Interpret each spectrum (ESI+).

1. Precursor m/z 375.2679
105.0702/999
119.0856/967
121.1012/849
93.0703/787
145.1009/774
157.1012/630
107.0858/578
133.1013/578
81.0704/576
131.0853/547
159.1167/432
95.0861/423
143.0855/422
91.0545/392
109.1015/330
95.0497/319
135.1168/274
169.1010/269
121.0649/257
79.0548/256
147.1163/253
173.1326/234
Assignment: Best ion formula, uncertain: C27H35O+. (p = 0.74). Eluted at 7.7 min.
Annotated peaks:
- m/z 79.0548 C6H7+
- m/z 81.0704 C6H9+
- m/z 91.0545 C7H7+
- m/z 93.0703 C7H9+
- m/z 95.0497 C6H7O+
- m/z 95.0861 C7H11+
- m/z 105.0702 C8H9+
- m/z 107.0858 C8H11+
- m/z 109.1015 C8H13+
- m/z 119.0856 C9H11+
- m/z 121.0649 C8H9O+
- m/z 121.1012 C9H13+
- m/z 131.0853 C10H11+
- m/z 133.1013 C10H13+
- m/z 135.1168 C10H15+
- m/z 143.0855 C11H11+
- m/z 145.1009 C11H13+
- m/z 147.1163 C11H15+
- m/z 157.1012 C12H13+
- m/z 159.1167 C12H15+
- m/z 169.1010 C13H13+
- m/z 173.1326 C13H17+

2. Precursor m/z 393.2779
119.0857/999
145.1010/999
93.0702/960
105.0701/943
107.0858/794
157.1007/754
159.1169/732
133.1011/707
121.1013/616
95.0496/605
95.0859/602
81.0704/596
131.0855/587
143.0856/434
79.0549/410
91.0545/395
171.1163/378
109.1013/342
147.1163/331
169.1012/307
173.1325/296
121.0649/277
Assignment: Likely formula C27H36O2 ([M+H]+, ion C27H37O2+). Likely class: Prenol lipids. (p = 0.75). Eluted at 7.7 min.
Annotated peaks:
- m/z 79.0549 C6H7+
- m/z 81.0704 C6H9+
- m/z 91.0545 C7H7+
- m/z 93.0702 C7H9+
- m/z 95.0496 C6H7O+
- m/z 95.0859 C7H11+
- m/z 105.0701 C8H9+
- m/z 107.0858 C8H11+
- m/z 109.1013 C8H13+
- m/z 119.0857 C9H11+
- m/z 121.0649 C8H9O+
- m/z 121.1013 C9H13+
- m/z 131.0855 C10H11+
- m/z 133.1011 C10H13+
- m/z 143.0856 C11H11+
- m/z 145.1010 C11H13+
- m/z 147.1163 C11H15+
- m/z 157.1007 C12H13+
- m/z 159.1169 C12H15+
- m/z 169.1012 C13H13+
- m/z 171.1163 C13H15+
- m/z 173.1325 C13H17+
Candidates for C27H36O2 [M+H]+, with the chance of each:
- 3-hydroxy-10'-apo-alpha-carotenal, CC(C=CC=O)=CC=CC=C(C)C=CC=C(C)C=CC1C(C)=CC(O)CC1(C)C 37%
- not listed 63%

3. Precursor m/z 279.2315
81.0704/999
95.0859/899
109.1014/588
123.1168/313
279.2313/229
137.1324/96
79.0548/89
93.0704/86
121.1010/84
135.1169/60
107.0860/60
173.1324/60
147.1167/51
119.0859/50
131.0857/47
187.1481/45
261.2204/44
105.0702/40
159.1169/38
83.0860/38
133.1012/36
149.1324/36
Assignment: Lipid FA 18:3 (C18H30O2, [M+H]+), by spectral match. Compound class: fatty acid. Eluted at 7.9 min.
Annotated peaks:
- m/z 79.0548 C6H7+
- m/z 81.0704 C6H9+
- m/z 83.0860 C6H11+
- m/z 93.0704 C7H9+
- m/z 95.0859 C7H11+
- m/z 105.0702 C8H9+
- m/z 107.0860 C8H11+
- m/z 109.1014 C8H13+
- m/z 119.0859 C9H11+
- m/z 121.1010 C9H13+
- m/z 123.1168 C9H15+
- m/z 131.0857 C10H11+
- m/z 133.1012 C10H13+
- m/z 135.1169 C10H15+
- m/z 137.1324 C10H17+
- m/z 147.1167 C11H15+
- m/z 149.1324 C11H17+
- m/z 279.2313 C18H31O2+ (precursor)

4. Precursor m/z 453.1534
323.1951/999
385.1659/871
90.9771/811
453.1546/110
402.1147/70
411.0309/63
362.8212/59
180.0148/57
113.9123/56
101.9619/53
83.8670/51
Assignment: No confident match or formula. Eluted at 7.9 min.

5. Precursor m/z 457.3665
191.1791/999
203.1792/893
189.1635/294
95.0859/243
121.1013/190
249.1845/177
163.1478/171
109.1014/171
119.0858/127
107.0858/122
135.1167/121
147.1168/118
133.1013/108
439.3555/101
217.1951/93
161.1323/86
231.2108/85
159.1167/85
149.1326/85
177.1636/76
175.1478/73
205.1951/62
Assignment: Likely formula C30H48O3 ([M+H]+, ion C30H49O3+). Likely class: Prenol lipids. (p = 0.94). Eluted at 8.1 min.
Annotated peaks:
- m/z 95.0859 C7H11+
- m/z 107.0858 C8H11+
- m/z 109.1014 C8H13+
- m/z 119.0858 C9H11+
- m/z 121.1013 C9H13+
- m/z 133.1013 C10H13+
- m/z 135.1167 C10H15+
- m/z 147.1168 C11H15+
- m/z 149.1326 C11H17+
- m/z 159.1167 C12H15+
- m/z 161.1323 C12H17+
- m/z 163.1478 C12H19+
- m/z 175.1478 C13H19+
- m/z 177.1636 C13H21+
- m/z 189.1635 C14H21+
- m/z 191.1791 C14H23+
- m/z 203.1792 C15H23+
- m/z 205.1951 C15H25+
- m/z 217.1951 C16H25+
- m/z 231.2108 C17H27+
- m/z 249.1845 C16H25O2+
Candidates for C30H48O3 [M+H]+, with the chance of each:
- Oleanolic acid, CC1(C)CCC2(C(=O)O)CCC3(C)C(=CCC4C5(C)CCC(O)C(C)(C)C5CCC43C)C2C1 30%
- Ursolic acid, CC1CCC2(C(=O)O)CCC3(C)C(=CCC4C5(C)CCC(O)C(C)(C)C5CCC43C)C2C1C 15%
- CC(C)=C1CCC2(C(=O)O)CCC3(C)C(CCC4C5(C)CCC(O)C(C)(C)C5CCC43C)C12 8%
- 28-oxoallobetulin, CC1(C)CCC23CCC4(C)C(CCC5C6(C)CCC(O)C(C)(C)C6CCC54C)C2C1OC3=O 4%
- Maprounic acid, CC1(C)CCC2(C(=O)O)CC=C3C(C)(CCC4C3(C)CCC3C(C)(C)C(O)CCC43C)C2C1 3%
- not listed 40%

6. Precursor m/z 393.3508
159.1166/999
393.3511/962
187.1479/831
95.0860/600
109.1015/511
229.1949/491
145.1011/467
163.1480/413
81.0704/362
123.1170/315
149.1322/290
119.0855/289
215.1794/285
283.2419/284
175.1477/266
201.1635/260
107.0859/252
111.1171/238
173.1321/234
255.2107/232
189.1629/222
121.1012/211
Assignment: Ion formula C29H45+; adduct and structure open. (p = 1.00). Eluted at 8.1 min.
Annotated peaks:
- m/z 81.0704 C6H9+
- m/z 95.0860 C7H11+
- m/z 107.0859 C8H11+
- m/z 109.1015 C8H13+
- m/z 111.1171 C8H15+
- m/z 119.0855 C9H11+
- m/z 121.1012 C9H13+
- m/z 123.1170 C9H15+
- m/z 145.1011 C11H13+
- m/z 149.1322 C11H17+
- m/z 159.1166 C12H15+
- m/z 163.1480 C12H19+
- m/z 173.1321 C13H17+
- m/z 175.1477 C13H19+
- m/z 187.1479 C14H19+
- m/z 201.1635 C15H21+
- m/z 215.1794 C16H23+
- m/z 229.1949 C17H25+
- m/z 255.2107 C19H27+
- m/z 283.2419 C21H31+
- m/z 393.3511 C29H45+ (precursor)

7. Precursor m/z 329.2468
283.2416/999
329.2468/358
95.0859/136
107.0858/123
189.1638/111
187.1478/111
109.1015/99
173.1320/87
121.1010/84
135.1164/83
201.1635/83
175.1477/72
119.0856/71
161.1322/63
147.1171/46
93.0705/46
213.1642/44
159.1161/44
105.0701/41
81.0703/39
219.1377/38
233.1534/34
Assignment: Ion formula C22H33O2+; adduct and structure open. (p = 0.99). Eluted at 8.1 min.
Annotated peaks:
- m/z 93.0705 C7H9+
- m/z 95.0859 C7H11+
- m/z 105.0701 C8H9+
- m/z 107.0858 C8H11+
- m/z 109.1015 C8H13+
- m/z 119.0856 C9H11+
- m/z 121.1010 C9H13+
- m/z 135.1164 C10H15+
- m/z 147.1171 C11H15+
- m/z 159.1161 C12H15+
- m/z 161.1322 C12H17+
- m/z 173.1320 C13H17+
- m/z 175.1477 C13H19+
- m/z 187.1478 C14H19+
- m/z 189.1638 C14H21+
- m/z 201.1635 C15H21+
- m/z 213.1642 C16H21+
- m/z 283.2416 C21H31+ (loss of CH2O2)
- m/z 329.2468 C22H33O2+ (precursor)

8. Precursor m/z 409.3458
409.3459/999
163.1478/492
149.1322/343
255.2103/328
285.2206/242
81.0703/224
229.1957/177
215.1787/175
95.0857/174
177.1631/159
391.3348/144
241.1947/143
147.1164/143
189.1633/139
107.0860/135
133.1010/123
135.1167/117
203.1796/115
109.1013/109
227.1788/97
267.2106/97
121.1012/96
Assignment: Ion formula C29H45O+; adduct and structure open. (p = 0.90). Eluted at 8.1 min.
Annotated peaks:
- m/z 81.0703 C6H9+
- m/z 95.0857 C7H11+
- m/z 107.0860 C8H11+
- m/z 109.1013 C8H13+
- m/z 121.1012 C9H13+
- m/z 133.1010 C10H13+
- m/z 135.1167 C10H15+
- m/z 147.1164 C11H15+
- m/z 149.1322 C11H17+
- m/z 163.1478 C12H19+
- m/z 177.1631 C13H21+
- m/z 189.1633 C14H21+
- m/z 203.1796 C15H23+
- m/z 215.1787 C16H23+
- m/z 227.1788 C17H23+
- m/z 229.1957 C17H25+
- m/z 241.1947 C18H25+
- m/z 255.2103 C19H27+
- m/z 267.2106 C20H27+
- m/z 285.2206 C20H29O+
- m/z 391.3348 C29H43+ (loss of H2O)
- m/z 409.3459 C29H45O+ (precursor)

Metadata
Source: Stachytarpheta cayennensis
Instrument: Q Exactive
Material: plant
Latitude and longitude as deposited: 21.59 N, 157.96 W
Extract: methanol-water (4:1)
Method: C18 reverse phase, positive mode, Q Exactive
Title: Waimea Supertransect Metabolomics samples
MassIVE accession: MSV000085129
